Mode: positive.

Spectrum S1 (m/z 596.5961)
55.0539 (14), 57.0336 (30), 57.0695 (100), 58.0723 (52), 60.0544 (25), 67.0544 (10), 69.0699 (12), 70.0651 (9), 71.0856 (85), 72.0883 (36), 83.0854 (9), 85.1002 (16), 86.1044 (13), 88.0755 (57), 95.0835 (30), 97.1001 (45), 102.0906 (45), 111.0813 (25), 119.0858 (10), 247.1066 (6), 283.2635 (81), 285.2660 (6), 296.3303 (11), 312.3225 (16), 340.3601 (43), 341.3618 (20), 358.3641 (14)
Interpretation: The ion is C38H78NO3+. Estimated probability 0.99. RT = 17.2 min.
Peak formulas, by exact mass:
- 296.3303 C20H42N+
- 283.2635 C18H35O2+
- 119.0858 C9H11+
- 111.0813 C7H11O+
- 97.1001 C7H13+
- 85.1002 C6H13+
- 83.0854 C6H11+
- 71.0856 C5H11+
- 69.0699 C5H9+
- 67.0544 C5H7+
- 57.0695 C4H9+
- 57.0336 C3H5O+
- 55.0539 C4H7+

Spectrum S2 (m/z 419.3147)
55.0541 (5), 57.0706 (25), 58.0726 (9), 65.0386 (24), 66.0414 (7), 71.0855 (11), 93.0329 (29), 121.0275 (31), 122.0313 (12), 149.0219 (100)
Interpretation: Putatively Diisononyl phthalate (C26H42O4, [M+H]+): CC(C)CCCCCCOC(=O)c1ccccc1C(=O)OCCCCCCC(C)C A positional isomer or stereoisomer could give the same spectrum. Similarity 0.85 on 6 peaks. RT = 17.6 min.
Peak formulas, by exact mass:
- 121.0275 C7H5O2+
- 93.0329 C6H5O+
- 71.0855 C5H11+
- 65.0386 C5H5+
- 57.0706 C4H9+

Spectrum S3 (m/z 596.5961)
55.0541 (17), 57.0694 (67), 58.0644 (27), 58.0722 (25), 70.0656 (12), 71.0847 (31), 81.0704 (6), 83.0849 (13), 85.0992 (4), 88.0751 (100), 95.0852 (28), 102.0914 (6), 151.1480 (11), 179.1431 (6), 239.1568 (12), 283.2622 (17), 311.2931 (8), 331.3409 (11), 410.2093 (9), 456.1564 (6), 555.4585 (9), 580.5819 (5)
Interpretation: The ion is C38H78NO3+. Estimated probability 0.99. RT = 17.8 min.
Peak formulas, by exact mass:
- 311.2931 C20H39O2+
- 283.2622 C18H35O2+
- 179.1431 C12H19O+
- 151.1480 C11H19+
- 95.0852 C7H11+
- 83.0849 C6H11+
- 81.0704 C6H9+
- 71.0847 C5H11+
- 57.0694 C4H9+
- 55.0541 C4H7+

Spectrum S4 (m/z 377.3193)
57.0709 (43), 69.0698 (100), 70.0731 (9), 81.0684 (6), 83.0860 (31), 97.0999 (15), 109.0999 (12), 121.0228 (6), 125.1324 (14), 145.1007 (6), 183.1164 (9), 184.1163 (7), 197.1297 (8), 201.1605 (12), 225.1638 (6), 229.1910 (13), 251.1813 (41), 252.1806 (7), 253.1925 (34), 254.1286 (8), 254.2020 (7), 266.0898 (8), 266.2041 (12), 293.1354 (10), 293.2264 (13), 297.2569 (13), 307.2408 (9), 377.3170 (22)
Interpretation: The ion is C28H41+. Class: Steroids and steroid derivatives. Estimated probability 0.94. RT = 17.3 min.
Peak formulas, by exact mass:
- 377.3170 C28H41+ (precursor)
- 307.2408 C23H31+ loss of C5H10
- 297.2569 C22H33+ loss of C6H8
- 293.2264 C22H29+ loss of C6H12
- 266.2041 C20H26+•
- 225.1638 C17H21+
- 183.1164 C14H15+
- 145.1007 C11H13+
- 125.1324 C9H17+
- 83.0860 C6H11+
- 69.0698 C5H9+

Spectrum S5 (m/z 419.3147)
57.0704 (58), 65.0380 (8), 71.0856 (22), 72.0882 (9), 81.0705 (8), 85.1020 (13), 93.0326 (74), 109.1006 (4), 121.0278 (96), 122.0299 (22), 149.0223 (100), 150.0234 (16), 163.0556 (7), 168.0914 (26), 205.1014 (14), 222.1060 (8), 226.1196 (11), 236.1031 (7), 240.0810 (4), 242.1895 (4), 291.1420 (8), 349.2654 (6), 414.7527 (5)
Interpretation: Formula C26H42O4, ion [M+H]+. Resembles Diisononyl phthalate (C(CCCCC(C)C)COC(=O)c1ccccc1C(=O)OCCCCCCC(C)C) but not peak for peak; possibly an isomer. Belongs to Benzene and substituted derivatives. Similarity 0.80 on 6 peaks. RT = 17.9 min.
Peak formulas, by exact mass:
- 149.0223 C8H5O3+
- 121.0278 C7H5O2+
- 93.0326 C6H5O+
- 71.0856 C5H11+
- 65.0380 C5H5+
- 57.0704 C4H9+

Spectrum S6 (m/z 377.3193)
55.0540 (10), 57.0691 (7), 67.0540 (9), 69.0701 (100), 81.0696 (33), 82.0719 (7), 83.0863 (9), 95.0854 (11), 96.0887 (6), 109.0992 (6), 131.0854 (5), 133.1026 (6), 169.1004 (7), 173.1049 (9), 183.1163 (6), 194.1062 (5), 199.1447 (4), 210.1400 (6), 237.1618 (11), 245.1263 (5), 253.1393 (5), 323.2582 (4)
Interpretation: The ion is C28H41+. Class: Steroids and steroid derivatives. Estimated probability 0.96. RT = 17.3 min.
Peak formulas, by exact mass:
- 183.1163 C14H15+
- 169.1004 C13H13+
- 131.0854 C10H11+
- 95.0854 C7H11+
- 83.0863 C6H11+
- 81.0696 C6H9+
- 69.0701 C5H9+
- 67.0540 C5H7+
- 57.0691 C4H9+
- 55.0540 C4H7+

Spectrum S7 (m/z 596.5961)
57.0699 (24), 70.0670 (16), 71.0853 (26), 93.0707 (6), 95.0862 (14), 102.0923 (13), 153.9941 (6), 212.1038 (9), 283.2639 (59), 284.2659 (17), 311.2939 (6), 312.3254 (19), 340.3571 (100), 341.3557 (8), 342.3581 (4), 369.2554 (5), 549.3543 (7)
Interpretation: The ion is C38H78NO3+. Estimated probability 1.00. RT = 17.6 min.
Peak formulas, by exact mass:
- 340.3571 C22H46NO+
- 312.3254 C20H42NO+
- 311.2939 C20H39O2+
- 283.2639 C18H35O2+
- 95.0862 C7H11+
- 93.0707 C7H9+
- 71.0853 C5H11+
- 57.0699 C4H9+

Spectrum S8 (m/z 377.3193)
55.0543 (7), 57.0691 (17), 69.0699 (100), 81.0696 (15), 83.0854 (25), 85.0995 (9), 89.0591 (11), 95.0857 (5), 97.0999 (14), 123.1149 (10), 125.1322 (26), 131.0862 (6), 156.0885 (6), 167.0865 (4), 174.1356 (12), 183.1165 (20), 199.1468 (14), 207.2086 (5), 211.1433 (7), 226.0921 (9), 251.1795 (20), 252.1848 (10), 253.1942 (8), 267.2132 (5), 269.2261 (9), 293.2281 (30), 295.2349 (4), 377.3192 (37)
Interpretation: The ion is C28H41+. Class: Steroids and steroid derivatives. Estimated probability 0.99. RT = 17.4 min.
Peak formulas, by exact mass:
- 377.3192 C28H41+ (precursor)
- 269.2261 C20H29+
- 253.1942 C19H25+
- 251.1795 C19H23+
- 199.1468 C15H19+
- 183.1165 C14H15+
- 131.0862 C10H11+
- 125.1322 C9H17+
- 95.0857 C7H11+
- 83.0854 C6H11+
- 81.0696 C6H9+
- 69.0699 C5H9+
- 57.0691 C4H9+
- 55.0543 C4H7+
Candidates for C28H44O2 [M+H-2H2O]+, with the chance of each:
- 9% CC(C)C(C)C=CC(C)C1CC=C2C3=C(CCC21C)C1(C)CCC(O)CC1(O)CC3 (in silico)
- 7% 5,6-Epoxyergosterol, CC(C)C(C)C=CC(C)C1CCC2C3=CC4OC45CC(O)CCC5(C)C3CCC21C
- 3% CC(C)C(C)C=CC(C)C1CCC2C3=CC(O)C4CC(O)CCC4(C)C3=CCC21C (in silico)
- 81% none of these

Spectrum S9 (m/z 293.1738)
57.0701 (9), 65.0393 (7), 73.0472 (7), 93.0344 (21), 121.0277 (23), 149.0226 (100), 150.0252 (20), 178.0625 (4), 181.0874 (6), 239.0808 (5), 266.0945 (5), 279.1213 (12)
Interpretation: C17H25O4+; most likely C17H24O4 as [M+H]+. No structure assigned. Class: Benzene and substituted derivatives. Estimated probability 0.96. RT = 17.3 min.
Peak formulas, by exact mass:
- 149.0226 C8H5O3+
- 121.0277 C7H5O2+
- 93.0344 C6H5O+
- 65.0393 C5H5+
- 57.0701 C4H9+
Candidates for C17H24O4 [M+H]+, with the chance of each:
- 12% monoisononyl phthalate, CC(C)CCCCCCOC(=O)c1ccccc1C(=O)O
- 8% 2-nonoxycarbonylbenzoic acid, CCCCCCCCCOC(=O)c1ccccc1C(=O)O
- 80% none of these

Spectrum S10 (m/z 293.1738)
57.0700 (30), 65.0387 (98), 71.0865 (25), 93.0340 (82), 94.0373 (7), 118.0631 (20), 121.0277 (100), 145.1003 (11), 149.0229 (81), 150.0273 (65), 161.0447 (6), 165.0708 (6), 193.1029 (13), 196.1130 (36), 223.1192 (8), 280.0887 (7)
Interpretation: C17H25O4+; most likely C17H24O4 as [M+H]+. No structure assigned. Class: Benzene and substituted derivatives. Estimated probability 0.96. RT = 17.2 min.
Peak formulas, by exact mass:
- 149.0229 C8H5O3+
- 145.1003 C11H13+
- 121.0277 C7H5O2+
- 93.0340 C6H5O+
- 65.0387 C5H5+
- 57.0700 C4H9+
Candidates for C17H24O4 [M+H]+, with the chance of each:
- 12% monoisononyl phthalate, CC(C)CCCCCCOC(=O)c1ccccc1C(=O)O
- 8% 2-nonoxycarbonylbenzoic acid, CCCCCCCCCOC(=O)c1ccccc1C(=O)O
- 80% none of these

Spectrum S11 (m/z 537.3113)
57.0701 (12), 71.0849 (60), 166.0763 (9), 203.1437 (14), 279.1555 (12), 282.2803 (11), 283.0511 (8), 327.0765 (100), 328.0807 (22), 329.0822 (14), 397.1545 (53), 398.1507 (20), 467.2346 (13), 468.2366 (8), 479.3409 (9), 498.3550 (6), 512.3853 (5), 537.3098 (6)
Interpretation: C33H46O4P+; most likely C33H45O4P as [M+H]+. No structure assigned. Class: Organic phosphoric acids and derivatives. Estimated probability 0.93. RT = 17.8 min.
Peak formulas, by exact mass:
- 537.3098 C33H46O4P+ (precursor)
- 467.2346 C28H36O4P+ loss of C5H10
- 397.1545 C23H26O4P+
- 327.0765 C18H16O4P+
- 283.0511 C16H12O3P+
- 203.1437 C14H19O+
- 71.0849 C5H11+
- 57.0701 C4H9+
Candidates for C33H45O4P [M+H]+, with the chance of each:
- 39% tris[4-(2-methylbutan-2-yl)phenyl] phosphate, CCC(C)(C)c1ccc(OP(=O)(Oc2ccc(C(C)(C)CC)cc2)Oc2ccc(C(C)(C)CC)cc2)cc1
- 14% tris[2-(2-methylbutan-2-yl)phenyl] phosphate, CCC(C)(C)c1ccccc1OP(=O)(Oc1ccccc1C(C)(C)CC)Oc1ccccc1C(C)(C)CC
- 47% none of these

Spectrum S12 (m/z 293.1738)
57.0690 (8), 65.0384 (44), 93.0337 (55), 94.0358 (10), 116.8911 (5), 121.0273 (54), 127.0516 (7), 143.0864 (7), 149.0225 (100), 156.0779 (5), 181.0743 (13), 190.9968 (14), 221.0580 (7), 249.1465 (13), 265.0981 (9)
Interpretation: C17H25O4+; most likely C17H24O4 as [M+H]+. No structure assigned. Class: Benzene and substituted derivatives. Estimated probability 0.96. RT = 16.9 min.
Peak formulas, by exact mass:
- 149.0225 C8H5O3+
- 121.0273 C7H5O2+
- 93.0337 C6H5O+
- 65.0384 C5H5+
- 57.0690 C4H9+
Candidates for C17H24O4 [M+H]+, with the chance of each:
- 12% monoisononyl phthalate, CC(C)CCCCCCOC(=O)c1ccccc1C(=O)O
- 8% 2-nonoxycarbonylbenzoic acid, CCCCCCCCCOC(=O)c1ccccc1C(=O)O
- 80% none of these

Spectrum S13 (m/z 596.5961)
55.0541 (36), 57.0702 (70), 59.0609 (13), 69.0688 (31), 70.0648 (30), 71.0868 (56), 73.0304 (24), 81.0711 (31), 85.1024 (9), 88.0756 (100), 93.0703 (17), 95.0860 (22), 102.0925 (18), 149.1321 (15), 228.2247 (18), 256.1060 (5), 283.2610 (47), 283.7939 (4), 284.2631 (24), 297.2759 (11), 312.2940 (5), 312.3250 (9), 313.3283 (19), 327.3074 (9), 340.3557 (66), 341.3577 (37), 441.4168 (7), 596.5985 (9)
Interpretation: The ion is C38H78NO3+. Estimated probability 0.99. RT = 17.6 min.
Peak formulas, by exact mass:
- 596.5985 C38H78NO3+ (precursor)
- 340.3557 C22H46NO+
- 312.3250 C20H42NO+
- 283.2610 C18H35O2+
- 149.1321 C11H17+
- 95.0860 C7H11+
- 93.0703 C7H9+
- 69.0688 C5H9+
- 57.0702 C4H9+
- 55.0541 C4H7+

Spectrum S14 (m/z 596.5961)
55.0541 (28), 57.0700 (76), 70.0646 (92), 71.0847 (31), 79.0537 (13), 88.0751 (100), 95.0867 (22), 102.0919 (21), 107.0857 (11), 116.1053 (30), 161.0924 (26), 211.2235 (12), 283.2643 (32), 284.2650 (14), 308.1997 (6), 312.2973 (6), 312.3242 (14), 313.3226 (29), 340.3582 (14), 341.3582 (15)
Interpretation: The ion is C38H78NO3+. Estimated probability 0.99. RT = 17.4 min.
Peak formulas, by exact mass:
- 340.3582 C22H46NO+
- 312.3242 C20H42NO+
- 283.2643 C18H35O2+
- 107.0857 C8H11+
- 79.0537 C6H7+
- 71.0847 C5H11+
- 57.0700 C4H9+
- 55.0541 C4H7+

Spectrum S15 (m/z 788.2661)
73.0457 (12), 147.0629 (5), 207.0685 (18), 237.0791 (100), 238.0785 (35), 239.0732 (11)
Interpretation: Not annotated. RT = 16.8 min

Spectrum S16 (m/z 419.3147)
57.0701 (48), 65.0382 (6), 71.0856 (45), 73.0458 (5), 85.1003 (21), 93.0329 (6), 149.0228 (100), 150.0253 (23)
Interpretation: [M+H]+ of Diisononyl phthalate (C26H42O4); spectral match. CC(C)CCCCCCOC(=O)c1ccccc1C(=O)OCCCCCCC(C)C No standard was run, so an isomer is possible. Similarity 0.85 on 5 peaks. RT = 17.7 min.
Peak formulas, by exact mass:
- 149.0228 C8H5O3+
- 85.1003 C6H13+
- 71.0856 C5H11+
- 65.0382 C5H5+
- 57.0701 C4H9+

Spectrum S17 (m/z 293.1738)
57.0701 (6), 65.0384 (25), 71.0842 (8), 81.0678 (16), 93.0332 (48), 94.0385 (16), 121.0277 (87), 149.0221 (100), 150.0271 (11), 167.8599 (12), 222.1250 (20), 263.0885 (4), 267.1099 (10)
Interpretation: C17H25O4+; most likely C17H24O4 as [M+H]+. No structure assigned. Class: Benzene and substituted derivatives. Estimated probability 0.96. RT = 17.2 min.
Peak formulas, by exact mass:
- 222.1250 C13H18O3+•
- 149.0221 C8H5O3+
- 121.0277 C7H5O2+
- 93.0332 C6H5O+
- 65.0384 C5H5+
- 57.0701 C4H9+
Candidates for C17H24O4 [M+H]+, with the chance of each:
- 12% monoisononyl phthalate, CC(C)CCCCCCOC(=O)c1ccccc1C(=O)O
- 8% 2-nonoxycarbonylbenzoic acid, CCCCCCCCCOC(=O)c1ccccc1C(=O)O
- 80% none of these

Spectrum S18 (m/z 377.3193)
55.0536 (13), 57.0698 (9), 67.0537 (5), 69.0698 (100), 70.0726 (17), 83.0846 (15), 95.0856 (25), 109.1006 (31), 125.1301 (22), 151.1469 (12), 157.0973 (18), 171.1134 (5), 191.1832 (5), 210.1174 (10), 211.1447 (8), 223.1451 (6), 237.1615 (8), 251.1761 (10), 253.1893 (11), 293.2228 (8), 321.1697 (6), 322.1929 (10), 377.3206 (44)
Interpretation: The ion is C28H41+. Class: Steroids and steroid derivatives. Estimated probability 0.94. RT = 17.6 min.
Peak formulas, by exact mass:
- 377.3206 C28H41+ (precursor)
- 151.1469 C11H19+
- 109.1006 C8H13+
- 95.0856 C7H11+
- 83.0846 C6H11+
- 69.0698 C5H9+
- 67.0537 C5H7+
- 57.0698 C4H9+
- 55.0536 C4H7+

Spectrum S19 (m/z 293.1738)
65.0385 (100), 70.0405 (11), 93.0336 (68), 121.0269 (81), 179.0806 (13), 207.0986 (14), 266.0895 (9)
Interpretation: C17H25O4+; most likely C17H24O4 as [M+H]+. No structure assigned. Class: Benzene and substituted derivatives. Estimated probability 0.92. RT = 17.3 min.
Peak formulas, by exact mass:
- 93.0336 C6H5O+
- 65.0385 C5H5+

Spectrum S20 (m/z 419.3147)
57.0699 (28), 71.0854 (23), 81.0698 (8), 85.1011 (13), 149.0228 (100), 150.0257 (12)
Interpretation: [M+H]+ of C26H42O4. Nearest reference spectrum Diisononyl phthalate, CC(C)CCCCCCOC(=O)c1ccccc1C(=O)OCCCCCCC(C)C; the fit is partial, so an isomer is as likely. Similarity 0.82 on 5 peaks. RT = 17.9 min.
Peak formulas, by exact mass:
- 149.0228 C8H5O3+
- 85.1011 C6H13+
- 71.0854 C5H11+
- 57.0699 C4H9+

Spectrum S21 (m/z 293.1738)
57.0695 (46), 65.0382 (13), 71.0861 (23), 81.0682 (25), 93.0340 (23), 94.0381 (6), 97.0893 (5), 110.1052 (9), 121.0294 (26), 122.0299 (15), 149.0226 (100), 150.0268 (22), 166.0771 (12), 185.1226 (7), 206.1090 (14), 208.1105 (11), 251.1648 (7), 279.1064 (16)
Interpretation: C17H25O4+; most likely C17H24O4 as [M+H]+. No structure assigned. Class: Benzene and substituted derivatives. Estimated probability 0.94. RT = 16.8 min.
Peak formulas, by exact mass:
- 251.1648 C15H23O3+ loss of C2H2O
- 208.1105 C12H16O3+•
- 206.1090 C16H14+•
- 149.0226 C8H5O3+
- 93.0340 C6H5O+
- 71.0861 C5H11+
- 65.0382 C5H5+
- 57.0695 C4H9+
Candidates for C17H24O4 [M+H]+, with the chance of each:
- 12% monoisononyl phthalate, CC(C)CCCCCCOC(=O)c1ccccc1C(=O)O
- 8% 2-nonoxycarbonylbenzoic acid, CCCCCCCCCOC(=O)c1ccccc1C(=O)O
- 80% none of these

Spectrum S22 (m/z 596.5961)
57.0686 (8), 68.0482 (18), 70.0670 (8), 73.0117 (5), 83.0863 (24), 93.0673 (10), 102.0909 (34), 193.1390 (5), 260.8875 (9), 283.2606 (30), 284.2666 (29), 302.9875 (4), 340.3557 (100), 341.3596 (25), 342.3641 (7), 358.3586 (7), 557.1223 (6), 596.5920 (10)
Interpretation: The ion is C38H78NO3+. Estimated probability 0.92. RT = 17.9 min.
Peak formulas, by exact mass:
- 596.5920 C38H78NO3+ (precursor)
- 340.3557 C22H46NO+
- 102.0909 C5H12NO+
- 83.0863 C6H11+
Candidates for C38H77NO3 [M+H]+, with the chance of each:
- 12% 2-[2-hydroxyethyl(octadecyl)amino]ethyl hexadecanoate, CCCCCCCCCCCCCCCCCCN(CCO)CCOC(=O)CCCCCCCCCCCCCCC
- 88% none of these

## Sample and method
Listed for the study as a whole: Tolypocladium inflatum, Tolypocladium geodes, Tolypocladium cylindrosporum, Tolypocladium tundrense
Mass spectrometer: 6545 Q-TOF LC/MS
Preparation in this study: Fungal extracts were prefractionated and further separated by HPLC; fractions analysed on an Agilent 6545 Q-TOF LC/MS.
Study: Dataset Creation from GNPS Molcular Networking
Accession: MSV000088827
